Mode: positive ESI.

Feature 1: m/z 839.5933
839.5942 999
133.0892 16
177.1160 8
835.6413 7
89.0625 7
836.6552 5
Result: Unassigned. It comes off at 7.4 min.

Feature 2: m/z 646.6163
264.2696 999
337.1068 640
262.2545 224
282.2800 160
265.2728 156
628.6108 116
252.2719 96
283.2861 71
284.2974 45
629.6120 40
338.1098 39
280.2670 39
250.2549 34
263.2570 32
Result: C42H80NO3+; most likely C42H79NO3 as [M+H]+. No structure assigned. (p = 0.98). It comes off at 10.0 min.
Peak assignments: 282.2800 C18H36NO+ | 264.2696 C18H34N+ | 262.2545 C18H32N+

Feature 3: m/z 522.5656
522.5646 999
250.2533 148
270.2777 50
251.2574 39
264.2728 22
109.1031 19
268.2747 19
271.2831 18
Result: Unknown. It comes off at 10.6 min.

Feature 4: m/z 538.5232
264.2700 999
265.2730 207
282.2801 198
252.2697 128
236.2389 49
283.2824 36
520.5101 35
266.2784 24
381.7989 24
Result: C34H67NO3, seen as [M+H]+: Cer 18:1;O2/16:0. Double-bond positions are not determined. It comes off at 10.8 min.
Peak assignments: 520.5101 C34H66NO2+ | 282.2801 C18H36NO+ | 264.2700 C18H34N+ | 252.2697 C17H34N+

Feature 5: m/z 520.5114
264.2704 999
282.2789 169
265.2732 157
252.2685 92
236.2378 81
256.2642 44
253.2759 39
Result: C34H67NO3, seen as [M+H-H2O]+: Cer 18:1;O2/16:0. It comes off at 10.9 min.
Peak assignments: 282.2789 C18H36NO+ | 256.2642 C16H34NO+ | 252.2685 C17H34N+

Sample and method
Organism or sample type: Homo sapiens
MS platform: maXis
Preparation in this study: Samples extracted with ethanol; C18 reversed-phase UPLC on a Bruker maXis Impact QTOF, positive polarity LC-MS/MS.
Clinical group: healthy late preterm infant
Method: C18 RP-UPLC maXis Impact positive mode
Material: feces
Accession: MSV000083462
